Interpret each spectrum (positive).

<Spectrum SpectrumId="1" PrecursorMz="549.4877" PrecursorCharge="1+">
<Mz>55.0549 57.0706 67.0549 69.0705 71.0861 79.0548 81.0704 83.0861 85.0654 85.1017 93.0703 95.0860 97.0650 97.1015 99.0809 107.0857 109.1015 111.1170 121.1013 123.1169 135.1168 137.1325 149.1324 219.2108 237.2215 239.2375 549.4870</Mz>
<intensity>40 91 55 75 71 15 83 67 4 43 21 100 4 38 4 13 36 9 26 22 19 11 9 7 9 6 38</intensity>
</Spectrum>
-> C35H65O4+; most likely C35H66O5 as [M+H-H2O]+. No structure assigned. Class: Glycerolipids. Retention 11.6 min.
Peak formulas, by exact mass: 55.0549: C4H7+; 57.0706: C4H9+; 67.0549: C5H7+; 69.0705: C5H9+; 71.0861: C5H11+; 79.0548: C6H7+; 81.0704: C6H9+; 83.0861: C6H11+; 85.0654: C5H9O+; 85.1017: C6H13+; 93.0703: C7H9+; 95.0860: C7H11+; 97.0650: C6H9O+; 97.1015: C7H13+; 99.0809: C6H11O+; 107.0857: C8H11+; 109.1015: C8H13+; 111.1170: C8H15+; 121.1013: C9H13+; 123.1169: C9H15+; 135.1168: C10H15+; 137.1325: C10H17+; 149.1324: C11H17+; 219.2108: C16H27+; 237.2215: C16H29O+; 239.2375: C16H31O+; 549.4870: precursor

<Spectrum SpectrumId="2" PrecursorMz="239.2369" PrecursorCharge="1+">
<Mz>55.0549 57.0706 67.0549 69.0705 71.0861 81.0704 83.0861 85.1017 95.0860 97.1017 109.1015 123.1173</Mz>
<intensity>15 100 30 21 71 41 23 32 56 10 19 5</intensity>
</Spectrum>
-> Ion formula C16H31O+; adduct and structure open. Class: Fatty Acyls. Retention 11.7 min.
Peak formulas, by exact mass: 55.0549: C4H7+; 57.0706: C4H9+; 67.0549: C5H7+; 69.0705: C5H9+; 71.0861: C5H11+; 81.0704: C6H9+; 83.0861: C6H11+; 85.1017: C6H13+; 95.0860: C7H11+; 97.1017: C7H13+; 109.1015: C8H13+; 123.1173: C9H15+

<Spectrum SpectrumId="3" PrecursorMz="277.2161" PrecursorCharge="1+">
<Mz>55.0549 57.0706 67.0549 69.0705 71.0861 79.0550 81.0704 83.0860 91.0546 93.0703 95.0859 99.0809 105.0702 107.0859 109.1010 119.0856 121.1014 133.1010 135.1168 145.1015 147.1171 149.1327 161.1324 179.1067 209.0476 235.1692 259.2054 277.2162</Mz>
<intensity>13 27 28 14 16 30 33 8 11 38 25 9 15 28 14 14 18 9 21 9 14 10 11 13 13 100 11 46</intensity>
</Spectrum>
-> Ion formula C18H29O2+; adduct and structure open. Retention 11.8 min.
Peak formulas, by exact mass: 55.0549: C4H7+; 57.0706: C4H9+; 67.0549: C5H7+; 69.0705: C5H9+; 71.0861: C5H11+; 79.0550: C6H7+; 81.0704: C6H9+; 83.0860: C6H11+; 91.0546: C7H7+; 93.0703: C7H9+; 95.0859: C7H11+; 99.0809: C6H11O+; 105.0702: C8H9+; 107.0859: C8H11+; 109.1010: C8H13+; 119.0856: C9H11+; 121.1014: C9H13+; 133.1010: C10H13+; 135.1168: C10H15+; 145.1015: C11H13+; 147.1171: C11H15+; 149.1327: C11H17+; 161.1324: C12H17+; 179.1067: C11H15O2+ (C7H14 lost); 235.1692: C15H23O2+ (C3H6 lost); 277.2162: precursor

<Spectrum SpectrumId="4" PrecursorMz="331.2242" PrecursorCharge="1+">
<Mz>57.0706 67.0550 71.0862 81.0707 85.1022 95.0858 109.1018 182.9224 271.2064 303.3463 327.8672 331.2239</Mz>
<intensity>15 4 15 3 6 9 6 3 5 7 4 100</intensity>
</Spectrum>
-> Ion formula C19H32NaO3+; adduct and structure open. Another ion of the same compound would help confirm this. Retention 12.0 min.
Peak formulas, by exact mass: 57.0706: C4H9+; 67.0550: C5H7+; 71.0862: C5H11+; 81.0707: C6H9+; 85.1022: C6H13+; 95.0858: C7H11+; 109.1018: C8H13+; 271.2064: C19H27O+ (H5NaO2 lost); 331.2239: precursor

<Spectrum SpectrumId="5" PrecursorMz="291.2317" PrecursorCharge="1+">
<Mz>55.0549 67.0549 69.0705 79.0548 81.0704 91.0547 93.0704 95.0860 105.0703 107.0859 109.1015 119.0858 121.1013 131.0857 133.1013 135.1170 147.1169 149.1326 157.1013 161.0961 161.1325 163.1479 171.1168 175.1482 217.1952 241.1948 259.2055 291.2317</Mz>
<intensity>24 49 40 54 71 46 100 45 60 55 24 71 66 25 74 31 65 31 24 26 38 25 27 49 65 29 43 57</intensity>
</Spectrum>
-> Ion formula C19H31O2+; adduct and structure open. Class: Fatty Acyls. Retention 12.1 min.
Peak formulas, by exact mass: 55.0549: C4H7+; 67.0549: C5H7+; 69.0705: C5H9+; 79.0548: C6H7+; 81.0704: C6H9+; 91.0547: C7H7+; 93.0704: C7H9+; 95.0860: C7H11+; 105.0703: C8H9+; 107.0859: C8H11+; 109.1015: C8H13+; 119.0858: C9H11+; 121.1013: C9H13+; 131.0857: C10H11+; 133.1013: C10H13+; 135.1170: C10H15+; 147.1169: C11H15+; 149.1326: C11H17+; 157.1013: C12H13+; 161.0961: C11H13O+; 161.1325: C12H17+; 163.1479: C12H19+; 175.1482: C13H19+; 217.1952: C16H25+ (C3H6O2 lost); 259.2055: C18H27O+ (CH4O lost); 291.2317: precursor

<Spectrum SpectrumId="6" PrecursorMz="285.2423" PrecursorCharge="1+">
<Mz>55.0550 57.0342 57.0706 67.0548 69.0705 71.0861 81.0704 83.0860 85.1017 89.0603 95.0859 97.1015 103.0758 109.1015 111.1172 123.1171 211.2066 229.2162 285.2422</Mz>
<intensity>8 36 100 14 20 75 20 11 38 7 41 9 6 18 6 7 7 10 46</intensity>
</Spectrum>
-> Ion formula C17H33O3+; adduct and structure open. Class: Glycerolipids. Retention 12.1 min.
Peak formulas, by exact mass: 55.0550: C4H7+; 57.0342: C3H5O+; 57.0706: C4H9+; 67.0548: C5H7+; 69.0705: C5H9+; 71.0861: C5H11+; 81.0704: C6H9+; 83.0860: C6H11+; 85.1017: C6H13+; 95.0859: C7H11+; 97.1015: C7H13+; 103.0758: C5H11O2+; 109.1015: C8H13+; 111.1172: C8H15+; 123.1171: C9H15+; 211.2066: C14H27O+ (C3H6O2 lost); 229.2162: C14H29O2+ (C3H4O lost); 285.2422: precursor

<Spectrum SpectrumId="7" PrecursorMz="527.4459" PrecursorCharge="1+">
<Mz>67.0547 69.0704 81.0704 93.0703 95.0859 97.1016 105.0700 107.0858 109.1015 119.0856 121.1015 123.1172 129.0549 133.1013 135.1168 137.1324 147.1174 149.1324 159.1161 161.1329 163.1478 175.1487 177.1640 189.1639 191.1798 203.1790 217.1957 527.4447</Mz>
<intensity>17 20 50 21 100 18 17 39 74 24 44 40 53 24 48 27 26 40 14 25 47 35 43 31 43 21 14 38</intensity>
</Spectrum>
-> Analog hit: 4,5,9,9,13,20,20-heptamethyl-24-oxahexacyclo[17.3.2.0<1,18>.0<4,17>.0<5,14>.0< 8,13>]tetracos-10-yl acetate | CC(=O)OC1CCC2(C)C(CCC3(C)C2CCC2C4C5OCC4(CCC5(C)C)CCC23C)C1(C)C | [M+H]+ | delta +42.0470 | +C3H6. So [M+H]+ of C35H58O3. Treat the relationship as a lead only. Retention 12.2 min.
Peak formulas, by exact mass: 67.0547: C5H7+; 69.0704: C5H9+; 81.0704: C6H9+; 93.0703: C7H9+; 95.0859: C7H11+; 97.1016: C7H13+; 105.0700: C8H9+; 107.0858: C8H11+; 109.1015: C8H13+; 119.0856: C9H11+; 121.1015: C9H13+; 123.1172: C9H15+; 133.1013: C10H13+; 135.1168: C10H15+; 137.1324: C10H17+; 147.1174: C11H15+; 149.1324: C11H17+; 161.1329: C12H17+; 163.1478: C12H19+; 175.1487: C13H19+; 177.1640: C13H21+; 189.1639: C14H21+; 191.1798: C14H23+; 217.1957: C16H25+; 527.4447: precursor

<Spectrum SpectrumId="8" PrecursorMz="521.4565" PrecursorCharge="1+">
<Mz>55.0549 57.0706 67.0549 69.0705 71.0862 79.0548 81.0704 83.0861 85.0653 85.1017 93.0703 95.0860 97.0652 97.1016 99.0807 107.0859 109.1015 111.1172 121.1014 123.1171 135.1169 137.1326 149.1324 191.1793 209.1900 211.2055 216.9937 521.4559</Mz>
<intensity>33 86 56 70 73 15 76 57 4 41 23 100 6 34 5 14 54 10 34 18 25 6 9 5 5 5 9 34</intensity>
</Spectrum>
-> Ion formula C33H61O4+; adduct and structure open. Class: Glycerolipids. Retention 12.3 min.
Peak formulas, by exact mass: 55.0549: C4H7+; 57.0706: C4H9+; 67.0549: C5H7+; 69.0705: C5H9+; 71.0862: C5H11+; 79.0548: C6H7+; 81.0704: C6H9+; 83.0861: C6H11+; 85.0653: C5H9O+; 85.1017: C6H13+; 93.0703: C7H9+; 95.0860: C7H11+; 97.0652: C6H9O+; 97.1016: C7H13+; 99.0807: C6H11O+; 107.0859: C8H11+; 109.1015: C8H13+; 111.1172: C8H15+; 121.1014: C9H13+; 123.1171: C9H15+; 135.1169: C10H15+; 137.1326: C10H17+; 149.1324: C11H17+; 191.1793: C14H23+; 209.1900: C14H25O+; 211.2055: C14H27O+; 521.4559: precursor

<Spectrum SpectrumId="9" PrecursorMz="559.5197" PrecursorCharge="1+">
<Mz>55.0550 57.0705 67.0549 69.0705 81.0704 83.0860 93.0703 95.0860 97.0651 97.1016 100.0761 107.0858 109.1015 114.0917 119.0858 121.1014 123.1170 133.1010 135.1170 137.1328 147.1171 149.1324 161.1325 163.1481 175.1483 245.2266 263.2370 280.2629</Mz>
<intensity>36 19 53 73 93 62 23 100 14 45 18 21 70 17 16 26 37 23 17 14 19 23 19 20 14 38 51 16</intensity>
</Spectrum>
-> Ion formula C36H67N2O2+; adduct and structure open. Retention 12.3 min.
Peak formulas, by exact mass: 55.0550: C4H7+; 57.0705: C4H9+; 67.0549: C5H7+; 69.0705: C5H9+; 81.0704: C6H9+; 83.0860: C6H11+; 93.0703: C7H9+; 95.0860: C7H11+; 97.0651: C6H9O+; 97.1016: C7H13+; 100.0761: C5H10NO+; 107.0858: C8H11+; 109.1015: C8H13+; 114.0917: C6H12NO+; 119.0858: C9H11+; 121.1014: C9H13+; 123.1170: C9H15+; 133.1010: C10H13+; 135.1170: C10H15+; 137.1328: C10H17+; 147.1171: C11H15+; 149.1324: C11H17+; 161.1325: C12H17+; 163.1481: C12H19+; 175.1483: C13H19+; 245.2266: C18H29+; 263.2370: C18H31O+

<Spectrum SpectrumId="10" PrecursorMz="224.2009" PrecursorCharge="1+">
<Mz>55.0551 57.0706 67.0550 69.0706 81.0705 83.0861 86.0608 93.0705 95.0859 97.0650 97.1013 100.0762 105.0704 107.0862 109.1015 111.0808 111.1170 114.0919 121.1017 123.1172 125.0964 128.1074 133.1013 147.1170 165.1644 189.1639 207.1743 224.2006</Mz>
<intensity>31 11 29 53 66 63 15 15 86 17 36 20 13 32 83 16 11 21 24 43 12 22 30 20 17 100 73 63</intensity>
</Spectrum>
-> Ion formula C14H26NO+; adduct and structure open. Retention 12.3 min.
Peak formulas, by exact mass: 55.0551: C4H7+; 57.0706: C4H9+; 67.0550: C5H7+; 69.0706: C5H9+; 81.0705: C6H9+; 83.0861: C6H11+; 86.0608: C4H8NO+; 93.0705: C7H9+; 95.0859: C7H11+; 97.0650: C6H9O+; 97.1013: C7H13+; 100.0762: C5H10NO+; 105.0704: C8H9+; 107.0862: C8H11+; 109.1015: C8H13+; 111.0808: C7H11O+; 111.1170: C8H15+; 114.0919: C6H12NO+; 121.1017: C9H13+; 123.1172: C9H15+; 125.0964: C8H13O+ (C6H13N lost); 128.1074: C7H14NO+ (C7H12 lost); 147.1170: C11H15+ (C3H11NO lost); 165.1644: C12H21+ (C2H5NO lost); 189.1639: C14H21+ (H2O + NH3 lost); 207.1743: C14H23O+ (NH3 lost); 224.2006: precursor

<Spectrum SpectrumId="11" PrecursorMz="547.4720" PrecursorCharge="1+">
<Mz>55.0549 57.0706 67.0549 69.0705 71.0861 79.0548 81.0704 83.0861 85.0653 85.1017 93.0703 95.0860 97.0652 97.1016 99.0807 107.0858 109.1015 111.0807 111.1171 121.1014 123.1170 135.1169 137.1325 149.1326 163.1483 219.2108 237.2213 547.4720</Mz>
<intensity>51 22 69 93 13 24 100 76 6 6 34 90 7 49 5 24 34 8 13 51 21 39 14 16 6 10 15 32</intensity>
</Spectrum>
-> Ion formula C35H63O4+; adduct and structure open. Class: Glycerolipids. Retention 12.4 min.
Peak formulas, by exact mass: 55.0549: C4H7+; 57.0706: C4H9+; 67.0549: C5H7+; 69.0705: C5H9+; 71.0861: C5H11+; 79.0548: C6H7+; 81.0704: C6H9+; 83.0861: C6H11+; 85.0653: C5H9O+; 85.1017: C6H13+; 93.0703: C7H9+; 95.0860: C7H11+; 97.0652: C6H9O+; 97.1016: C7H13+; 99.0807: C6H11O+; 107.0858: C8H11+; 109.1015: C8H13+; 111.0807: C7H11O+; 111.1171: C8H15+; 121.1014: C9H13+; 123.1170: C9H15+; 135.1169: C10H15+; 137.1325: C10H17+; 149.1326: C11H17+; 163.1483: C12H19+; 219.2108: C16H27+; 237.2213: C16H29O+; 547.4720: precursor

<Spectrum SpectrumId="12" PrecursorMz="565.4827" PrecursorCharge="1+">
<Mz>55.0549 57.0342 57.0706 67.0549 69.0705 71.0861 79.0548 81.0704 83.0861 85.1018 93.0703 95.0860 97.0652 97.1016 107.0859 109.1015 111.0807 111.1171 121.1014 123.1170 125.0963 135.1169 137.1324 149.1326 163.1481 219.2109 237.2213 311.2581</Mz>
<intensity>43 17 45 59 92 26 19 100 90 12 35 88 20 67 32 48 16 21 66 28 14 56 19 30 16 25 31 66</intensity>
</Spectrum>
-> C35H65O5+; most likely C35H64O5 as [M+H]+. No structure assigned. Retention 12.4 min.
Peak formulas, by exact mass: 55.0549: C4H7+; 57.0342: C3H5O+; 57.0706: C4H9+; 67.0549: C5H7+; 69.0705: C5H9+; 71.0861: C5H11+; 79.0548: C6H7+; 81.0704: C6H9+; 83.0861: C6H11+; 85.1018: C6H13+; 93.0703: C7H9+; 95.0860: C7H11+; 97.0652: C6H9O+; 97.1016: C7H13+; 107.0859: C8H11+; 109.1015: C8H13+; 111.0807: C7H11O+; 111.1171: C8H15+; 121.1014: C9H13+; 123.1170: C9H15+; 125.0963: C8H13O+; 135.1169: C10H15+; 137.1324: C10H17+; 149.1326: C11H17+; 163.1481: C12H19+; 219.2109: C16H27+; 237.2213: C16H29O+

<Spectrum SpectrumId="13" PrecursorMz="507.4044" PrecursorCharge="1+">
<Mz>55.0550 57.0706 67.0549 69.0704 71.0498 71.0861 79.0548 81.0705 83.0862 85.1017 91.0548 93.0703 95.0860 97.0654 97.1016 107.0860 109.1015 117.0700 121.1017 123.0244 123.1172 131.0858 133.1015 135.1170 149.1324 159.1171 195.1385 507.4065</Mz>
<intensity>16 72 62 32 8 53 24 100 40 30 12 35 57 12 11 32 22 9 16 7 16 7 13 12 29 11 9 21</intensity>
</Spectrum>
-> Best ion formula, uncertain: C31H55O5+. Retention 12.4 min.
Peak formulas, by exact mass: 55.0550: C4H7+; 57.0706: C4H9+; 67.0549: C5H7+; 69.0704: C5H9+; 71.0498: C4H7O+; 71.0861: C5H11+; 79.0548: C6H7+; 81.0705: C6H9+; 83.0862: C6H11+; 85.1017: C6H13+; 91.0548: C7H7+; 93.0703: C7H9+; 95.0860: C7H11+; 97.0654: C6H9O+; 97.1016: C7H13+; 107.0860: C8H11+; 109.1015: C8H13+; 117.0700: C9H9+; 121.1017: C9H13+; 123.1172: C9H15+; 131.0858: C10H11+; 133.1015: C10H13+; 135.1170: C10H15+; 149.1324: C11H17+; 159.1171: C12H15+; 195.1385: C12H19O2+; 507.4065: precursor

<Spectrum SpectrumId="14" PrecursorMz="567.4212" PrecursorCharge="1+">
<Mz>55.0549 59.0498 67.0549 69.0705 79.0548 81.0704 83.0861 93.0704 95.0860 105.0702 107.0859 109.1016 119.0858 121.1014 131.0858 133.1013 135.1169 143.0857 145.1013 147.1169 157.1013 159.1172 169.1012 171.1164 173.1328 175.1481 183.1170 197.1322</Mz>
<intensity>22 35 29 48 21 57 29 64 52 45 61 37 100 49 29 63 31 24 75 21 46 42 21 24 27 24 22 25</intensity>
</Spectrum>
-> Ion formula C40H55O2+; adduct and structure open. Retention 12.5 min.
Peak formulas, by exact mass: 55.0549: C4H7+; 59.0498: C3H7O+; 67.0549: C5H7+; 69.0705: C5H9+; 79.0548: C6H7+; 81.0704: C6H9+; 83.0861: C6H11+; 93.0704: C7H9+; 95.0860: C7H11+; 105.0702: C8H9+; 107.0859: C8H11+; 109.1016: C8H13+; 119.0858: C9H11+; 121.1014: C9H13+; 131.0858: C10H11+; 133.1013: C10H13+; 135.1169: C10H15+; 143.0857: C11H11+; 145.1013: C11H13+; 147.1169: C11H15+; 157.1013: C12H13+; 159.1172: C12H15+; 169.1012: C13H13+; 171.1164: C13H15+; 173.1328: C13H17+; 175.1481: C13H19+; 183.1170: C14H15+; 197.1322: C15H17+

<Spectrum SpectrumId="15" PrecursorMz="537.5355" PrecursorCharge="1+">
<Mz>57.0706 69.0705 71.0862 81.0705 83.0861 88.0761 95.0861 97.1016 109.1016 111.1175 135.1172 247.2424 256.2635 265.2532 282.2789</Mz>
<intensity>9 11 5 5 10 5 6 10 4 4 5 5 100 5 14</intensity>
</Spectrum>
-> Ion formula C34H69N2O2+; adduct and structure open. Class: Fatty Acyls. Retention 12.5 min.
Peak formulas, by exact mass: 57.0706: C4H9+; 69.0705: C5H9+; 71.0862: C5H11+; 81.0705: C6H9+; 83.0861: C6H11+; 88.0761: C4H10NO+; 95.0861: C7H11+; 97.1016: C7H13+; 109.1016: C8H13+; 111.1175: C8H15+; 135.1172: C10H15+; 247.2424: C18H31+; 256.2635: C16H34NO+; 265.2532: C18H33O+

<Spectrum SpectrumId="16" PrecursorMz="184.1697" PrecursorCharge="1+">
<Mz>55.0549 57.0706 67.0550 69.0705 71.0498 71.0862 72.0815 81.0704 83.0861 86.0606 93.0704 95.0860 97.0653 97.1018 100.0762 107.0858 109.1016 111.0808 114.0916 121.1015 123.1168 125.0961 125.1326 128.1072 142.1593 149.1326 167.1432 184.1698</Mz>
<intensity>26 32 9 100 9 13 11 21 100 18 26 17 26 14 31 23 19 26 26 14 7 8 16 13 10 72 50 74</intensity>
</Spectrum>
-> Ion formula C11H22NO+; adduct and structure open. Retention 12.5 min.
Peak formulas, by exact mass: 55.0549: C4H7+; 57.0706: C4H9+; 67.0550: C5H7+; 69.0705: C5H9+; 71.0498: C4H7O+; 71.0862: C5H11+; 72.0815: C4H10N+; 81.0704: C6H9+; 83.0861: C6H11+; 86.0606: C4H8NO+ (C7H14 lost); 93.0704: C7H9+ (C4H13NO lost); 95.0860: C7H11+ (C4H11NO lost); 97.0653: C6H9O+ (C5H13N lost); 97.1018: C7H13+ (C4H9NO lost); 100.0762: C5H10NO+ (C6H12 lost); 107.0858: C8H11+ (C3H11NO lost); 109.1016: C8H13+ (C3H9NO lost); 111.0808: C7H11O+ (C4H11N lost); 114.0916: C6H12NO+ (C5H10 lost); 121.1015: C9H13+ (C2H9NO lost); 123.1168: C9H15+ (C2H7NO lost); 125.0961: C8H13O+ (C3H9N lost); 125.1326: C9H17+ (C2H5NO lost); 128.1072: C7H14NO+ (C4H8 lost); 142.1593: C9H20N+ (C2H2O lost); 149.1326: C11H17+ (H2O + NH3 lost); 167.1432: C11H19O+ (NH3 lost); 184.1698: precursor
Candidates for C11H23NO2 [M+H-H2O]+, with the chance of each: 3-hydroxyundecanamide, CCCCCCCCC(O)CC(N)=O (0.23); other (0.77)

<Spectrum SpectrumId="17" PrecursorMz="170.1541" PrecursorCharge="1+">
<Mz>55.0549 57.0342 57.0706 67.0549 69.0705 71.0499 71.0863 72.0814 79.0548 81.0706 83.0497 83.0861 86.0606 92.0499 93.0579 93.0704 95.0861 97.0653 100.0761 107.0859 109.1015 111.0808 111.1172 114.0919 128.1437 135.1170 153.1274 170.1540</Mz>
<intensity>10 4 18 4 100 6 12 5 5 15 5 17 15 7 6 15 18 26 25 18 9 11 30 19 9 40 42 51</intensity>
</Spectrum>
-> Ion formula C10H20NO+; adduct and structure open. Retention 12.6 min.
Peak formulas, by exact mass: 55.0549: C4H7+; 57.0342: C3H5O+; 57.0706: C4H9+; 67.0549: C5H7+; 69.0705: C5H9+; 71.0499: C4H7O+ (C6H13N lost); 71.0863: C5H11+ (C5H9NO lost); 72.0814: C4H10N+ (C6H10O lost); 79.0548: C6H7+ (C4H13NO lost); 81.0706: C6H9+ (C4H11NO lost); 83.0497: C5H7O+ (C5H13N lost); 83.0861: C6H11+ (C4H9NO lost); 86.0606: C4H8NO+ (C6H12 lost); 93.0704: C7H9+ (C3H11NO lost); 95.0861: C7H11+ (C3H9NO lost); 97.0653: C6H9O+ (C4H11N lost); 100.0761: C5H10NO+ (C5H10 lost); 107.0859: C8H11+ (C2H9NO lost); 109.1015: C8H13+ (C2H7NO lost); 111.0808: C7H11O+ (C3H9N lost); 111.1172: C8H15+ (C2H5NO lost); 114.0919: C6H12NO+ (C4H8 lost); 128.1437: C8H18N+ (C2H2O lost); 135.1170: C10H15+ (H2O + NH3 lost); 153.1274: C10H17O+ (NH3 lost); 170.1540: precursor

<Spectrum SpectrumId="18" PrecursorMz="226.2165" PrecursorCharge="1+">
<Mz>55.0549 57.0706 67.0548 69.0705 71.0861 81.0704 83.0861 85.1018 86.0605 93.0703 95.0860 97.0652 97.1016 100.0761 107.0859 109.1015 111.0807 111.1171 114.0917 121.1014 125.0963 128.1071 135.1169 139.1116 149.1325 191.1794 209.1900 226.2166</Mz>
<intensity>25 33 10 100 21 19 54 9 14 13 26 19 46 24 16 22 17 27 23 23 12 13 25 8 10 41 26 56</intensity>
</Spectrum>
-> Ion formula C14H28NO+; adduct and structure open. Class: Fatty Acyls. Retention 12.6 min.
Peak formulas, by exact mass: 55.0549: C4H7+; 57.0706: C4H9+; 67.0548: C5H7+; 69.0705: C5H9+; 71.0861: C5H11+; 81.0704: C6H9+; 83.0861: C6H11+; 85.1018: C6H13+; 86.0605: C4H8NO+; 93.0703: C7H9+; 95.0860: C7H11+; 97.0652: C6H9O+; 97.1016: C7H13+; 100.0761: C5H10NO+; 107.0859: C8H11+; 109.1015: C8H13+; 111.0807: C7H11O+; 111.1171: C8H15+; 114.0917: C6H12NO+; 121.1014: C9H13+; 125.0963: C8H13O+; 128.1071: C7H14NO+ (C7H14 lost); 139.1116: C9H15O+ (C5H13N lost); 149.1325: C11H17+ (C3H11NO lost); 191.1794: C14H23+ (H2O + NH3 lost); 209.1900: C14H25O+ (NH3 lost); 226.2166: precursor

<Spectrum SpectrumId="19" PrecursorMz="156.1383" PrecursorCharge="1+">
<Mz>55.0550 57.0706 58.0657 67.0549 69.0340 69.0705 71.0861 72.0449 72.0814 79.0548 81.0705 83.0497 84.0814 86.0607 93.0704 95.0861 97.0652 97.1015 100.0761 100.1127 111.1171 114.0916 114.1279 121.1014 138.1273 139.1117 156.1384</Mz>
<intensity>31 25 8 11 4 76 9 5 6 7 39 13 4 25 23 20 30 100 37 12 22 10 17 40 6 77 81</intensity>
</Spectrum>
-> Ion formula C9H18NO+; adduct and structure open. Retention 12.6 min.
Peak formulas, by exact mass: 55.0550: C4H7+; 57.0706: C4H9+ (C5H9NO lost); 58.0657: C3H8N+ (C6H10O lost); 67.0549: C5H7+ (C4H11NO lost); 69.0340: C4H5O+ (C5H13N lost); 69.0705: C5H9+ (C4H9NO lost); 71.0861: C5H11+ (C4H7NO lost); 72.0449: C3H6NO+ (C6H12 lost); 72.0814: C4H10N+ (C5H8O lost); 79.0548: C6H7+ (C3H11NO lost); 81.0705: C6H9+ (C3H9NO lost); 83.0497: C5H7O+ (C4H11N lost); 84.0814: C5H10N+ (C4H8O lost); 86.0607: C4H8NO+ (C5H10 lost); 93.0704: C7H9+ (C2H9NO lost); 95.0861: C7H11+ (C2H7NO lost); 97.0652: C6H9O+ (C3H9N lost); 97.1015: C7H13+ (C2H5NO lost); 100.0761: C5H10NO+ (C4H8 lost); 100.1127: C6H14N+ (C3H4O lost); 111.1171: C8H15+ (CH3NO lost); 114.0916: C6H12NO+ (C3H6 lost); 114.1279: C7H16N+ (C2H2O lost); 121.1014: C9H13+ (H2O + NH3 lost); 138.1273: C9H16N+ (H2O lost); 139.1117: C9H15O+ (NH3 lost); 156.1384: precursor

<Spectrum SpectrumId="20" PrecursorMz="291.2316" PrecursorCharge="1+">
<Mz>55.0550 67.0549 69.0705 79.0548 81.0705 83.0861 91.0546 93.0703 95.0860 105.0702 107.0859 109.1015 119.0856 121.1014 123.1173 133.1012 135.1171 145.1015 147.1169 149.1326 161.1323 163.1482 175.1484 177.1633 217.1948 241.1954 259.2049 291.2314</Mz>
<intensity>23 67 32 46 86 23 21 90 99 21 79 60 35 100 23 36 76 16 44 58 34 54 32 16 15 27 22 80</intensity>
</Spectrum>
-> Ion formula C19H31O2+; adduct and structure open. Retention 12.7 min.
Peak formulas, by exact mass: 55.0550: C4H7+; 67.0549: C5H7+; 69.0705: C5H9+; 79.0548: C6H7+; 81.0705: C6H9+; 83.0861: C6H11+; 91.0546: C7H7+; 93.0703: C7H9+; 95.0860: C7H11+; 105.0702: C8H9+; 107.0859: C8H11+; 109.1015: C8H13+; 119.0856: C9H11+; 121.1014: C9H13+; 123.1173: C9H15+; 133.1012: C10H13+; 135.1171: C10H15+; 145.1015: C11H13+; 147.1169: C11H15+; 149.1326: C11H17+; 161.1323: C12H17+; 163.1482: C12H19+; 175.1484: C13H19+; 217.1948: C16H25+ (C3H6O2 lost); 241.1954: C18H25+ (CH6O2 lost); 291.2314: precursor

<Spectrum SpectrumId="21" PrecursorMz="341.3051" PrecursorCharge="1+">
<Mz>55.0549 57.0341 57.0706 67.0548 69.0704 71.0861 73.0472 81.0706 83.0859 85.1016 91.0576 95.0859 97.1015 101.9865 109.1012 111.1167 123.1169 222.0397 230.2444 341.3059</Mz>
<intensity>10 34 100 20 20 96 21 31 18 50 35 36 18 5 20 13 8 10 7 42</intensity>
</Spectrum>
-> Lipid MG 18:0 (C21H42O4, [M+H-H2O]+); chains and positions are not fixed. Retention 12.9 min.
Peak formulas, by exact mass: 55.0549: C4H7+; 57.0341: C3H5O+; 57.0706: C4H9+; 67.0548: C5H7+; 69.0704: C5H9+; 71.0861: C5H11+; 81.0706: C6H9+; 83.0859: C6H11+; 85.1016: C6H13+; 95.0859: C7H11+; 97.1015: C7H13+; 109.1012: C8H13+; 111.1167: C8H15+; 123.1169: C9H15+; 341.3059: precursor

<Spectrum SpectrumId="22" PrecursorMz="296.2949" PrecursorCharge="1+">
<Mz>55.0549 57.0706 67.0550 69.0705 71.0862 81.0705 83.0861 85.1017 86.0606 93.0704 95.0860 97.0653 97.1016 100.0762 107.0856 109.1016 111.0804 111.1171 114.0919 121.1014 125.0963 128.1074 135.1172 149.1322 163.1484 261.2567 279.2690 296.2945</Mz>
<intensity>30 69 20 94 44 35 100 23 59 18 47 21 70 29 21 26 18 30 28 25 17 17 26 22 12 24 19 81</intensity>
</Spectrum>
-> Ion formula C19H38NO+; adduct and structure open. Retention 12.9 min.
Peak formulas, by exact mass: 55.0549: C4H7+; 57.0706: C4H9+; 67.0550: C5H7+; 69.0705: C5H9+; 71.0862: C5H11+; 81.0705: C6H9+; 83.0861: C6H11+; 85.1017: C6H13+; 86.0606: C4H8NO+; 93.0704: C7H9+; 95.0860: C7H11+; 97.0653: C6H9O+; 97.1016: C7H13+; 100.0762: C5H10NO+; 107.0856: C8H11+; 109.1016: C8H13+; 111.0804: C7H11O+; 111.1171: C8H15+; 114.0919: C6H12NO+; 121.1014: C9H13+; 125.0963: C8H13O+; 128.1074: C7H14NO+; 135.1172: C10H15+; 149.1322: C11H17+; 279.2690: C19H35O+ (NH3 lost); 296.2945: precursor

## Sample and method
Source: Synechococcus sp. PCC 7502
Instrument: Q Exactive HF
Sample metadata: extract: methanol-water (4:1); method: C18 reverse phase, positive ESI, Q Exactive HF; material: cell pellet
Project: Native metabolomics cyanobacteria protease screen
